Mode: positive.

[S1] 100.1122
large [over 20%]	44.0502 [C2H6N+ (loss of C4H8)],55.0545 [C4H7+ (loss of C2H7N)],58.0290,71.9295,72.0809 [C4H10N+ (loss of C2H4)],72.9379,100.1121 [precursor]
small [up to 20%]	42.0339 [C2H4N+ (loss of C4H10)],54.0517,55.9336,56.0493 [C3H6N+ (loss of C3H8)],57.9350,69.0335,83.0862 [C6H11+ (loss of NH3)]
-> Ion C6H14N+, likely [M+H]+ of C6H13N; structure open.
Possible structures for C6H13N [M+H]+ (probability): CC1CCCCN1 23%; 4-Methylpiperidine, CC1CCNCC1 6%; Hexamethyleneimine, C1CCCNCC1 5%; Cyclohexylamine, NC1CCCCC1 5%; not listed 61%

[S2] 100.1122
large [over 20%]	44.0501 [C2H6N+ (loss of C4H8)],55.0546 [C4H7+ (loss of C2H7N)],58.0290,72.0811 [C4H10N+ (loss of C2H4)],72.9374
small [up to 20%]	42.0349,58.0639,67.9340,69.0336,71.0487,71.9288,82.0634,83.0855 [C6H11+ (loss of NH3)],100.1115 [precursor]
-> Ion C6H14N+, likely [M+H]+ of C6H13N; structure open.
Possible structures for C6H13N [M+H]+ (probability): CC1CCCCN1 13%; Cyclohexylamine, NC1CCCCC1 6%; 2,5-dimethylpyrrolidine, CC1CCC(C)N1 3%; not listed 78%

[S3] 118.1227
large [over 20%]	44.0499 [C2H6N+ (loss of C4H10O)],45.0339 [C2H5O+ (loss of C4H11N)],58.0657 [C3H8N+ (loss of C3H8O)],59.0731,72.0810 [C4H10N+ (loss of C2H6O)],74.0963 [C4H12N+ (loss of C2H4O)],100.1119 [C6H14N+ (loss of H2O)],118.1231 [precursor]
small [up to 20%]	46.0651 [C2H8N+ (loss of C4H8O)],60.0442,67.9345,69.9402
-> Level 2: N,N-Diethylethanolamine | C6H15NO | [M+H]+ | CCN(CC)CCO No standard was run, so an isomer is possible. (Organic nitrogen compounds / Organonitrogen compounds). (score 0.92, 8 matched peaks).

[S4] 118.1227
large [over 20%]	44.0500 [C2H6N+ (loss of C4H10O)],45.0340 [C2H5O+ (loss of C4H11N)],58.0656 [C3H8N+ (loss of C3H8O)],72.0810 [C4H10N+ (loss of C2H6O)],74.0968 [C4H12N+ (loss of C2H4O)],100.1124 [C6H14N+ (loss of H2O)],118.1225 [precursor]
small [up to 20%]	42.0343,46.0649 [C2H8N+ (loss of C4H8O)],55.9343,59.0731,71.9303,72.9366,85.9386
-> Level 2: N,N-Diethylethanolamine | C6H15NO | [M+H]+ | CCN(CC)CCO Regioisomers cannot be ruled out by MS2. Belongs to Organic nitrogen compounds > Organonitrogen compounds. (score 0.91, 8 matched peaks).

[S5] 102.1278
large [over 20%]	46.0656 [C2H8N+ (loss of C4H8)],58.0653 [C3H8N+ (loss of C3H8)],74.0968 [C4H12N+ (loss of C2H4)],102.1275 [precursor]
small [up to 20%]	41.0391 [C3H5+ (loss of C3H11N)],44.0501 [C2H6N+ (loss of C4H10)],55.9571,57.9500,60.0339,72.0807 [C4H10N+ (loss of C2H6)],74.0588,83.9310
-> Ion formula C6H16N+; adduct and structure open. Class: Organonitrogen compounds.

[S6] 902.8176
large [over 20%]	601.5176 [C39H69O4+],603.5322 [C39H71O4+],605.5488 [C39H73O4+],902.8145 [precursor]
small [up to 20%]	245.2260 [C18H29+],263.2302,339.2859,341.3061,602.5226,604.5352,606.5497,629.5489 [C41H73O4+],885.7817,886.7881
-> Level 3: TG 54:3 | C57H104O6 | [M+NH4]+.

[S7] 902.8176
large [over 20%]	601.5173 [C39H69O4+],603.5333 [C39H71O4+],605.5496 [C39H73O4+],902.8135 [precursor]
small [up to 20%]	95.0850 [C7H11+],263.2322,575.5038 [C37H67O4+],577.5150,602.5175,604.5316,606.5504,629.5428,885.7884 [C57H105O6+ (loss of NH3)],886.7988
-> Lipid: TG 54:3 (C57H104O6, [M+NH4]+).

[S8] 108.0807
large [over 20%]	108.0805 [precursor]
small [up to 20%]	41.0395,42.0339 [C2H4N+ (loss of C5H6)],65.0395,67.0542 [C5H7+ (loss of C2H3N)],79.0555,80.0463,81.0566,81.0696,92.0489 [C6H6N+ (loss of CH4)],93.0558
-> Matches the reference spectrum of 2,6-Dimethylpyridine. Formula C7H9N, ion [M+H]+, structure Cc1cccc(C)n1. The spectrum does not separate it from 3,5-Dimethylpyridine (Cc1cncc(C)c1). Class: Organoheterocyclic compounds / Pyridines and derivatives. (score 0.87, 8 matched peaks).

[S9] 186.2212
large [over 20%]	57.0703 [C4H9+ (loss of C8H19N)],130.1588 [C8H20N+ (loss of C4H8)],186.2210 [precursor]
small [up to 20%]	41.0387 [C3H5+ (loss of C9H23N)],74.0971 [C4H12N+ (loss of C8H16)],86.0953 [C5H12N+ (loss of C7H16)],128.1433 [C8H18N+ (loss of C4H10)]
-> Ion formula C12H28N+; adduct and structure open. Class: Organonitrogen compounds.

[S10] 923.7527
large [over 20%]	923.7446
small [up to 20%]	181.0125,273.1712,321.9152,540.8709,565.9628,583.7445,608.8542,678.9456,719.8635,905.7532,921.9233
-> No confident match or formula.

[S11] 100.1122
large [over 20%]	44.0500 [C2H6N+ (loss of C4H8)],55.0548 [C4H7+ (loss of C2H7N)],58.0287,71.9293,72.0810 [C4H10N+ (loss of C2H4)]
small [up to 20%]	41.0394 [C3H5+ (loss of C3H9N)],42.0334 [C2H4N+ (loss of C4H10)],55.0192,56.0494,69.0327,72.9167,72.9374,83.0853,100.1117 [precursor]
-> Ion C6H14N+, likely [M+H]+ of C6H13N; structure open.
Possible structures for C6H13N [M+H]+ (probability): CC1CCCCN1 13%; Cyclohexylamine, NC1CCCCC1 6%; 2,5-dimethylpyrrolidine, CC1CCC(C)N1 3%; not listed 78%

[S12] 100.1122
large [over 20%]	44.0499 [C2H6N+ (loss of C4H8)],55.0547 [C4H7+ (loss of C2H7N)],58.0289,69.0339,72.0804 [C4H10N+ (loss of C2H4)],72.9369,100.1118 [precursor]
small [up to 20%]	53.0382 [C4H5+ (loss of C2H9N)],55.0174,55.9344,57.0578,68.0244,71.9298,83.0859 [C6H11+ (loss of NH3)]
-> Ion C6H14N+, likely [M+H]+ of C6H13N; structure open.
Possible structures for C6H13N [M+H]+ (probability): CC1CCCCN1 13%; Cyclohexylamine, NC1CCCCC1 6%; 2,5-dimethylpyrrolidine, CC1CCC(C)N1 3%; not listed 78%

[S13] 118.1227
large [over 20%]	44.0498 [C2H6N+ (loss of C4H10O)],45.0339 [C2H5O+ (loss of C4H11N)],58.0650 [C3H8N+ (loss of C3H8O)],59.0731,72.0808 [C4H10N+ (loss of C2H6O)],74.0963 [C4H12N+ (loss of C2H4O)],100.1120 [C6H14N+ (loss of H2O)],118.1226 [precursor]
small [up to 20%]	42.0334,46.0647 [C2H8N+ (loss of C4H8O)],67.9331,68.9356,71.9290,88.0753
-> N,N-Diethylethanolamine, C6H15NO, [M+H]+, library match (level 2). SMILES CCN(CC)CCO Stereochemistry is not determined. (Organic nitrogen compounds > Organonitrogen compounds). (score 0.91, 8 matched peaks).

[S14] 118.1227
large [over 20%]	44.0498 [C2H6N+ (loss of C4H10O)],45.0341 [C2H5O+ (loss of C4H11N)],72.0809 [C4H10N+ (loss of C2H6O)],100.1121 [C6H14N+ (loss of H2O)],118.1228 [precursor]
small [up to 20%]	46.0650 [C2H8N+ (loss of C4H8O)],58.0651 [C3H8N+ (loss of C3H8O)],59.0733,67.9352,72.9349,74.0967 [C4H12N+ (loss of C2H4O)]
-> N,N-Diethylethanolamine, C6H15NO, [M+H]+, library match (level 2). SMILES CCN(CC)CCO A positional isomer or stereoisomer could give the same spectrum. Class: Organic nitrogen compounds / Organonitrogen compounds. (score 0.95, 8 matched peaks).

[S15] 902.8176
large [over 20%]	601.5181 [C39H69O4+],603.5323 [C39H71O4+],605.5491 [C39H73O4+],902.8149 [precursor]
small [up to 20%]	57.0700 [C4H9+],161.1279,263.2346,341.2992,577.5087,602.5127 [C38H68NO4+],604.5389 [C39H72O4+•],606.5554,834.5933,885.7946
-> [M+NH4]+ of TG 54:3, C57H104O6 (rule-based lipid annotation).

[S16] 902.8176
large [over 20%]	601.5186 [C39H69O4+],603.5339 [C39H71O4+],605.5464 [C39H73O4+],902.8134 [precursor]
small [up to 20%]	100.1111 [C6H14N+],263.2325,323.2848,577.5162 [C37H69O4+],602.5206,604.5319,606.5536,629.5427,880.4457,885.7891 [C57H105O6+ (loss of NH3)]
-> triacylglycerol; TG 54:3; C57H104O6; [M+NH4]+. Sum composition; the individual chains are not resolved.

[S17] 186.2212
large [over 20%]	57.0699 [C4H9+ from *CCCC],130.1587 [C8H20N+ from *N(CCCC)CCCC],186.2211 [precursor]
small [up to 20%]	41.0388,74.0966 [C4H12N+ (loss of C8H16)],86.0965 [C5H12N+ (loss of C7H16)],128.1432 [C8H18N+ from *N(CCCC)CCCC],158.0657
-> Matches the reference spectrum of Tributylamine. Formula C12H27N, ion [M+H]+, structure CCCCN(CCCC)CCCC. Isomers are not excluded. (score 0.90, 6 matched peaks).

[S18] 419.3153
large [over 20%]	57.0693 [C4H9+],71.0855 [C5H11+],85.1009 [C6H13+],149.0235 [C8H5O3+]
small [up to 20%]	43.0543 [C3H7+],64.9776,150.0264,261.9486,281.8151,356.7973
-> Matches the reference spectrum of Bis(3,5,5-trimethylhexyl) phthalate. Formula C26H42O4, ion [M+H]+, structure CC(CCOC(=O)c1ccccc1C(=O)OCCC(C)CC(C)(C)C)CC(C)(C)C. No standard was run, so an isomer is possible. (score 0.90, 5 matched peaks).

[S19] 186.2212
large [over 20%]	57.0698 [C4H9+ from *CCCC],130.1586 [C8H20N+ from *N(CCCC)CCCC],186.2202 [precursor]
small [up to 20%]	41.0385,72.0818,74.0961 [C4H12N+ (loss of C8H16)],86.0956 [C5H12N+ (loss of C7H16)],128.1433 [C8H18N+ from *N(CCCC)CCCC]
-> C12H27N, seen as [M+H]+. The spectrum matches Tributylamine, CCCCN(CCCC)CCCC (MSI level 2). Isomers are not excluded. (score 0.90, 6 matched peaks).

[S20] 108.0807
large [over 20%]	108.0802 [precursor]
small [up to 20%]	41.0384 [C3H5+ (loss of C4H5N)],42.0338 [C2H4N+ (loss of C5H6)],50.0140,65.0399,67.0542 [C5H7+ (loss of C2H3N)],79.0547 [C6H7+ (loss of CH3N)],80.0493 [C5H6N+ (loss of C2H4)],81.0558,91.0424,92.0505,93.0563
-> [M+H]+, C7H9N, Cc1cccc(C)n1, 2,6-Dimethylpyridine [level 2]. Class: Organoheterocyclic compounds / Pyridines and derivatives. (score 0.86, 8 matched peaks).

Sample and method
Sample origin: Homo sapiens
Mass spectrometer: 6545 Q-TOF LC/MS
Study: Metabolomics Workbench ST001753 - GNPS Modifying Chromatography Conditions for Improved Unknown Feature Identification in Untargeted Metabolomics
Keywords: GNPS
